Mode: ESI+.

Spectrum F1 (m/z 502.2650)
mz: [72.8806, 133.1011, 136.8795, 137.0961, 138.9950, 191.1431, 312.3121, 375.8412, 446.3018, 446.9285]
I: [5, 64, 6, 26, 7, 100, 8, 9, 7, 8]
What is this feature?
Ion C24H40NO10+, likely [M+NH4]+ of C24H36O10; structure open. Class: Fatty Acyls. (p = 0.95). RT = 5.2 min.
Peaks:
- 133.1011 C10H13+
- 137.0961 C9H13O+
- 191.1431 C13H19O+

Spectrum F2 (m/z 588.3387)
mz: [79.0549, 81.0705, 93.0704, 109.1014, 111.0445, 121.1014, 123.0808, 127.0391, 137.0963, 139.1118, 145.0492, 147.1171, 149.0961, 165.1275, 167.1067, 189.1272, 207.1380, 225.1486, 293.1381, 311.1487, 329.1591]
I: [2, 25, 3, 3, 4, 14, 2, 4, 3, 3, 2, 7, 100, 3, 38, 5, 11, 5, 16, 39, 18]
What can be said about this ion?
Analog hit: Cuniloside | CC(C)(O)C1CC=C(C(=O)OCC2OC(OC(=O)C3=CCC(C(C)(C)O)CC3)C(O)C(O)C2O)CC1 | [M+NH4]+ | delta +58.0419 | +C3H6O. 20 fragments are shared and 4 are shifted. So [M+NH4]+ of C29H46O11. The scaffold is a hypothesis. RT = 5.2 min.
Peaks:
- 79.0549 C6H7+
- 81.0705 C6H9+
- 93.0704 C7H9+
- 111.0445 C6H7O2+
- 121.1014 C9H13+
- 123.0808 C8H11O+
- 127.0391 C6H7O3+
- 137.0963 C9H13O+
- 139.1118 C9H15O+
- 145.0492 C6H9O4+
- 149.0961 C10H13O+
- 165.1275 C11H17O+
- 167.1067 C10H15O2+
- 189.1272 C13H17O+
- 207.1380 C13H19O2+
- 225.1486 C13H21O3+
- 293.1381 C16H21O5+
- 311.1487 C16H23O6+
- 329.1591 C16H25O7+

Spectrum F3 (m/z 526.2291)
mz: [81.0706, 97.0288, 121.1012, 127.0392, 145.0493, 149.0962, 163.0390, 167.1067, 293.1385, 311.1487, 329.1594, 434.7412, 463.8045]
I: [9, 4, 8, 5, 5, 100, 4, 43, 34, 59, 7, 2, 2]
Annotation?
Ion C25H36NO11+, likely [M+NH4]+ of C25H32O11; structure open. (p = 0.99). RT = 5.2 min.
Peaks:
- 81.0706 C6H9+
- 121.1012 C9H13+
- 127.0392 C6H7O3+
- 145.0493 C6H9O4+
- 149.0962 C10H13O+
- 163.0390 C9H7O3+
- 167.1067 C10H15O2+
- 293.1385 C16H21O5+
- 311.1487 C16H23O6+
- 329.1594 C16H25O7+

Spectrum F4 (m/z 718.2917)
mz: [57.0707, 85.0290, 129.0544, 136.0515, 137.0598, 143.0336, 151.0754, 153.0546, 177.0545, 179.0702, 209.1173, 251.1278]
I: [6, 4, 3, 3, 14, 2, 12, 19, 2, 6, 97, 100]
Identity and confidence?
Ion C32H48NO17+, likely [M+NH4]+ of C32H44O17; structure open. (p = 0.86). RT = 5.2 min.
Peaks:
- 57.0707 C4H9+
- 137.0598 C8H9O2+
- 151.0754 C9H11O2+
- 153.0546 C8H9O3+
- 179.0702 C10H11O3+
- 209.1173 C12H17O3+
- 251.1278 C14H19O4+

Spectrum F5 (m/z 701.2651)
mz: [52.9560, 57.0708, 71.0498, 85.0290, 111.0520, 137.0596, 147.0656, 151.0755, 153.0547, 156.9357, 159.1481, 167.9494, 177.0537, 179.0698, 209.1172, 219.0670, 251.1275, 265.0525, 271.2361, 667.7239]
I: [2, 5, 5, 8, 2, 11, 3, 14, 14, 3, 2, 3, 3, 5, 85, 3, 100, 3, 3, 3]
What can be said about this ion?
Composition C32H45O17+; not identified further. This ion alone may not settle the call. (p = 0.92). RT = 5.2 min.
Peaks:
- 57.0708 C4H9+
- 71.0498 C4H7O+
- 85.0290 C4H5O2+
- 137.0596 C8H9O2+
- 151.0755 C9H11O2+
- 153.0547 C8H9O3+
- 179.0698 C10H11O3+
- 209.1172 C12H17O3+
- 251.1275 C14H19O4+

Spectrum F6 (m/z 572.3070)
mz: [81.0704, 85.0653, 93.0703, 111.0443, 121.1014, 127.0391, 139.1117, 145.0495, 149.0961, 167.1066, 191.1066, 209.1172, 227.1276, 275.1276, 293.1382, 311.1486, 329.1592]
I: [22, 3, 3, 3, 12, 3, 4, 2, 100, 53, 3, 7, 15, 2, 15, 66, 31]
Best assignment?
Ion C28H46NO11+, likely [M+NH4]+ of C28H42O11; structure open. Class: Saccharolipids. (p = 0.99). RT = 5.2 min.
Peaks:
- 81.0704 C6H9+
- 121.1014 C9H13+
- 149.0961 C10H13O+
- 167.1066 C10H15O2+
- 209.1172 C12H17O3+
- 227.1276 C12H19O4+
- 293.1382 C16H21O5+
- 311.1486 C16H23O6+
- 329.1592 C16H25O7+
Ranked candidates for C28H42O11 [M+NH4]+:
- CC(C)(O)C1CC=C(C(=O)OCC2OC(OCCC=CCC3C(=O)CCC3CC(=O)O)C(O)C(O)C2O)CC1 0.44
- not listed 0.56

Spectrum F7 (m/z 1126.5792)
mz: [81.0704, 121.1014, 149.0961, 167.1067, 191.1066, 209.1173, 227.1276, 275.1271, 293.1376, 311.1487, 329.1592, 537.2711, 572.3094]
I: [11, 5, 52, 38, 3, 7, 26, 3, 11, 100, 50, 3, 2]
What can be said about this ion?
Ion C56H88NO22+, likely [2M+NH4]+ of C28H42O11; structure open. Class: Saccharolipids. This ion alone may not settle the call. (p = 0.92). RT = 5.2 min.
Peaks:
- 81.0704 C6H9+
- 121.1014 C9H13+
- 149.0961 C10H13O+
- 167.1067 C10H15O2+
- 209.1173 C12H17O3+
- 227.1276 C12H19O4+
- 293.1376 C16H21O5+
- 311.1487 C16H23O6+
- 329.1592 C16H25O7+

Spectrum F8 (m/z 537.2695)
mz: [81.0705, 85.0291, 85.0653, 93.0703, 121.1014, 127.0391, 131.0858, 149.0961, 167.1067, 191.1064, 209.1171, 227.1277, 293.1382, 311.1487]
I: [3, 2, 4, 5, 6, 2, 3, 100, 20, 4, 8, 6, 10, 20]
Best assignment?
Composition C28H41O10+; not identified further. (p = 0.94). RT = 5.3 min.
Peaks:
- 93.0703 C7H9+
- 121.1014 C9H13+
- 149.0961 C10H13O+
- 167.1067 C10H15O2+
- 191.1064 C12H15O2+
- 209.1171 C12H17O3+
- 227.1277 C12H19O4+
- 293.1382 C16H21O5+
- 311.1487 C16H23O6+

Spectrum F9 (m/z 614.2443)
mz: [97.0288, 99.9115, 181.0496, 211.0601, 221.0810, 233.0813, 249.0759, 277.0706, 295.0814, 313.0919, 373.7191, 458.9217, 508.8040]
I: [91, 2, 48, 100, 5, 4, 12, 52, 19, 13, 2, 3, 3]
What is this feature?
Ion C28H40NO14+, likely [M+NH4]+ of C28H36O14; structure open. (p = 0.99). RT = 5.3 min.
Peaks:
- 97.0288 C5H5O2+
- 181.0496 C9H9O4+
- 211.0601 C10H11O5+
- 221.0810 C12H13O4+
- 249.0759 C13H13O5+
- 277.0706 C14H13O6+
- 295.0814 C14H15O7+
- 313.0919 C14H17O8+
Ranked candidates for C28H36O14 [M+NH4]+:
- COc1cc(C(=O)OCC2(O)COC(OC3C(OCCc4ccccc4)OC(CO)C(O)C3O)C2O)cc(OC)c1O 0.30
- COc1cc(C(=O)OCC2(O)COC(OCC3OC(OCCc4ccccc4)C(O)C(O)C3O)C2O)cc(OC)c1O (in silico) 0.08
- not listed 0.62

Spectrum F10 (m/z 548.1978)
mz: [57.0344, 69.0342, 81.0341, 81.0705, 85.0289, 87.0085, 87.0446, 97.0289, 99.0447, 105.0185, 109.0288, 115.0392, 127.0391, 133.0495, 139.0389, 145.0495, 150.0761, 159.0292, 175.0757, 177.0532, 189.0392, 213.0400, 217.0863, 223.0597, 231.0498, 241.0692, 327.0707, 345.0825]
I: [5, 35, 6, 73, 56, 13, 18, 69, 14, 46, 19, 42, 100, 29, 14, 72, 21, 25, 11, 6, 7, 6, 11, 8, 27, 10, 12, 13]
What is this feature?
Composition C23H34NO14+; not identified further. (p = 0.99). RT = 5.3 min.
Peaks:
- 57.0344 C3H5O+
- 69.0342 C4H5O+
- 81.0341 C5H5O+
- 81.0705 C6H9+
- 85.0289 C4H5O2+
- 87.0085 C3H3O3+
- 87.0446 C4H7O2+
- 97.0289 C5H5O2+
- 99.0447 C5H7O2+
- 105.0185 C3H5O4+
- 109.0288 C6H5O2+
- 115.0392 C5H7O3+
- 127.0391 C6H7O3+
- 133.0495 C5H9O4+
- 139.0389 C7H7O3+
- 145.0495 C6H9O4+
- 150.0761 C5H12NO4+
- 159.0292 C6H7O5+
- 175.0757 C11H11O2+
- 189.0392 C7H9O6+
- 213.0400 C9H9O6+
- 217.0863 C13H13O3+
- 223.0597 C11H11O5+
- 231.0498 C9H11O7+
- 327.0707 C14H15O9+
- 345.0825 C14H17O10+

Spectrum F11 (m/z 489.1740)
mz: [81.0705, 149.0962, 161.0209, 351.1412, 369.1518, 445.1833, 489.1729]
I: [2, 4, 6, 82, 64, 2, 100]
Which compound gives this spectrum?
Ion C23H30NaO10+, likely [M+Na]+ of C23H30O10; structure open. (p = 0.99). RT = 5.3 min.
Peaks:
- 149.0962 C10H13O+
- 161.0209 C7H6NaO3+
- 351.1412 C16H24NaO7+
- 369.1518 C16H26NaO8+
- 489.1729 C23H30NaO10+ precursor

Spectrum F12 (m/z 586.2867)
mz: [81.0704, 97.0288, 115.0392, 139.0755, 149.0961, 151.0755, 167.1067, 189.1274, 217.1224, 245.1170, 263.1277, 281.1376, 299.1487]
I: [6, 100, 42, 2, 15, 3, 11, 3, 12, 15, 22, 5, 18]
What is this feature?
Ion C28H44NO12+, likely [M+NH4]+ of C28H40O12; structure open. (p = 0.96). RT = 5.3 min.
Peaks:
- 81.0704 C6H9+
- 97.0288 C5H5O2+
- 115.0392 C5H7O3+
- 149.0961 C10H13O+
- 167.1067 C10H15O2+
- 217.1224 C14H17O2+
- 245.1170 C15H17O3+
- 263.1277 C15H19O4+
- 281.1376 C15H21O5+
- 299.1487 C15H23O6+

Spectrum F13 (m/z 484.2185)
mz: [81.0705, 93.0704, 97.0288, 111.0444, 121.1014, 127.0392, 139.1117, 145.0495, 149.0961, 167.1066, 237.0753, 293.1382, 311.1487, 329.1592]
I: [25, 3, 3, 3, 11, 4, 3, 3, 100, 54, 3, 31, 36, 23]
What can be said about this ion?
Ion C23H34NO10+, likely [M+NH4]+ of C23H30O10; structure open. Class: Saccharolipids. (p = 0.99). RT = 5.3 min.
Peaks:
- 81.0705 C6H9+
- 121.1014 C9H13+
- 127.0392 C6H7O3+
- 149.0961 C10H13O+
- 167.1066 C10H15O2+
- 293.1382 C16H21O5+
- 311.1487 C16H23O6+
- 329.1592 C16H25O7+

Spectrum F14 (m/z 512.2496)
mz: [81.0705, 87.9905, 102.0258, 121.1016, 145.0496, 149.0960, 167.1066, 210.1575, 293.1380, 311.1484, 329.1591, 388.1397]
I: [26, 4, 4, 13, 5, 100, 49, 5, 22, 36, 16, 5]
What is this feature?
Ion C25H38NO10+, likely [M+NH4]+ of C25H34O10; structure open. Class: Saccharolipids. (p = 0.97). RT = 5.3 min.
Peaks:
- 81.0705 C6H9+
- 121.1016 C9H13+
- 145.0496 C6H9O4+
- 149.0960 C10H13O+
- 167.1066 C10H15O2+
- 293.1380 C16H21O5+
- 311.1484 C16H23O6+
- 329.1591 C16H25O7+

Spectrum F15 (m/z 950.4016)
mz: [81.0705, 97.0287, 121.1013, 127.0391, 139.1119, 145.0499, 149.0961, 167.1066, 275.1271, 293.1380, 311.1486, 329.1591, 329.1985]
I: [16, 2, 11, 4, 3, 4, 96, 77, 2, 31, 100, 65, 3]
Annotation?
Ion C46H64NO20+, likely [2M+NH4]+ of C23H30O10; structure open. Class: Saccharolipids. This ion alone may not settle the call. (p = 0.91). RT = 5.3 min.
Peaks:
- 81.0705 C6H9+
- 121.1013 C9H13+
- 145.0499 C6H9O4+
- 149.0961 C10H13O+
- 167.1066 C10H15O2+
- 293.1380 C16H21O5+
- 311.1486 C16H23O6+
- 329.1591 C16H25O7+

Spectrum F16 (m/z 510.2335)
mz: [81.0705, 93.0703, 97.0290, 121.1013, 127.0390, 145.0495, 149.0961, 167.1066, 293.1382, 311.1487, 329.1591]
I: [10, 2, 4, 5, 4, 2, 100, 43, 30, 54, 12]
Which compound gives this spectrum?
Ion C25H36NO10+, likely [M+NH4]+ of C25H32O10; structure open. (p = 0.99). RT = 5.4 min.
Peaks:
- 81.0705 C6H9+
- 121.1013 C9H13+
- 149.0961 C10H13O+
- 167.1066 C10H15O2+
- 293.1382 C16H21O5+
- 311.1487 C16H23O6+
- 329.1591 C16H25O7+
Ranked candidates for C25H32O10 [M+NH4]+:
- CC(C)(O)C1CC=C(C(=O)OCC2OC(Oc3ccc(C=CC(=O)O)cc3)C(O)C(O)C2O)CC1 (in silico) 0.14
- not listed 0.86

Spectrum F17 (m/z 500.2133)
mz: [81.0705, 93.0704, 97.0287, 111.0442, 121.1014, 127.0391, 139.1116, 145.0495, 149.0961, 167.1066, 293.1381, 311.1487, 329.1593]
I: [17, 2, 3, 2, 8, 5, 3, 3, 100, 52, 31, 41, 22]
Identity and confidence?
Ion C23H34NO11+, likely [M+NH4]+ of C23H30O11; structure open. Class: Saccharolipids. (p = 1.00). RT = 5.4 min.
Peaks:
- 81.0705 C6H9+
- 121.1014 C9H13+
- 127.0391 C6H7O3+
- 149.0961 C10H13O+
- 167.1066 C10H15O2+
- 293.1381 C16H21O5+
- 311.1487 C16H23O6+
- 329.1593 C16H25O7+

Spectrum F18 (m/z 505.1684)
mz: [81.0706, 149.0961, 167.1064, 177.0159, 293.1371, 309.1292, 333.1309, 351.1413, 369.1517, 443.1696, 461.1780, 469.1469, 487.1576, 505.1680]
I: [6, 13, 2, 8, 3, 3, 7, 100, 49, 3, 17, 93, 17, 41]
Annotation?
Ion C23H30NaO11+, likely [M+Na]+ of C23H30O11; structure open. Class: Saccharolipids. (p = 0.99). RT = 5.4 min.
Peaks:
- 81.0706 C6H9+
- 149.0961 C10H13O+
- 177.0159 C7H6NaO4+
- 333.1309 C16H22NaO6+
- 351.1413 C16H24NaO7+
- 369.1517 C16H26NaO8+
- 461.1780 C22H30NaO9+
- 487.1576 C23H28NaO10+
- 505.1680 C23H30NaO11+ precursor
Ranked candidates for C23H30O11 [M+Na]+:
- CC(C)(O)C1CC=C(C(=O)OCC2OC(Oc3ccc(O)c(C(=O)O)c3)C(O)C(O)C2O)CC1 (in silico) 0.12
- CC(C)(O)C1CC=C(C(=O)OCC2OC(Oc3ccc(C(=O)O)c(O)c3)C(O)C(O)C2O)CC1 (in silico) 0.05
- not listed 0.83

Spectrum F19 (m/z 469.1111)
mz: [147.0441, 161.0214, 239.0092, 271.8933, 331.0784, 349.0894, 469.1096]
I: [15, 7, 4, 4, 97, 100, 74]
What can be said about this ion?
Ion C22H22NaO10+, likely [M+Na]+ of C22H22O10; structure open. Class: Cinnamic acids and derivatives. (p = 1.00). RT = 5.4 min.
Peaks:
- 147.0441 C9H7O2+
- 161.0214 C7H6NaO3+
- 331.0784 C15H16NaO7+
- 349.0894 C15H18NaO8+
- 469.1096 C22H22NaO10+ precursor
Ranked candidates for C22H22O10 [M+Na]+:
- O=C(C=Cc1ccc(O)cc1)OCC1OC(OC(=O)c2ccc(O)cc2)C(O)C(O)C1O 0.13
- O=C(C=Cc1ccc(O)cc1)OCC1OC(Oc2ccccc2C(=O)O)C(O)C(O)C1O (in silico) 0.03
- not listed 0.84

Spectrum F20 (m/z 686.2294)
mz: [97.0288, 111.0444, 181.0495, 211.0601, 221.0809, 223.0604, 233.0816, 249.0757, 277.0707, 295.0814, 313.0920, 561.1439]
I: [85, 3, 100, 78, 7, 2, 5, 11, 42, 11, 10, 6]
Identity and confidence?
Ion C30H40NO17+, likely [M+NH4]+ of C30H36O17; structure open. Class: Tannins. (p = 0.96). RT = 5.4 min.
Peaks:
- 97.0288 C5H5O2+
- 181.0495 C9H9O4+
- 211.0601 C10H11O5+
- 221.0809 C12H13O4+
- 233.0816 C13H13O4+
- 249.0757 C13H13O5+
- 277.0707 C14H13O6+
- 295.0814 C14H15O7+
- 313.0920 C14H17O8+
- 561.1439 C23H29O16+

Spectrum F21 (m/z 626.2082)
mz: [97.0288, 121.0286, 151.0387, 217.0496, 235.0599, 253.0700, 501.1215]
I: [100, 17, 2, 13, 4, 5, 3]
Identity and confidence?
Ion C28H36NO15+, likely [M+NH4]+ of C28H32O15; structure open. (p = 0.99). RT = 5.4 min.
Peaks:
- 97.0288 C5H5O2+
- 121.0286 C7H5O2+
- 217.0496 C12H9O4+
- 235.0599 C12H11O5+
- 253.0700 C12H13O6+
Ranked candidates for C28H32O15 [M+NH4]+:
- O=C(O)CC(=O)OCC1OC(OCc2ccccc2)C(OC2OCC(O)(COC(=O)c3ccc(O)cc3)C2O)C(O)C1O (in silico) 0.15
- not listed 0.85

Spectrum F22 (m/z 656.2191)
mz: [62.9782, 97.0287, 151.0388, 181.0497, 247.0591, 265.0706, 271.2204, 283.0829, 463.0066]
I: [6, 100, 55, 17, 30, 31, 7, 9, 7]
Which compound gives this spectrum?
Ion C29H38NO16+, likely [M+NH4]+ of C29H34O16; structure open. (p = 0.93). RT = 5.5 min.
Peaks:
- 97.0287 C5H5O2+
- 151.0388 C8H7O3+
- 181.0497 C9H9O4+
- 247.0591 C13H11O5+
- 265.0706 C13H13O6+
- 283.0829 C13H15O7+

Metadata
Sample origin: Salvia apiana
Acquired on: Orbitrap Fusion
Material: leaf
Setting: botanical garden, adult live plants
Dataset: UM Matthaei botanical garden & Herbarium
Tags: Plant peptides
Repository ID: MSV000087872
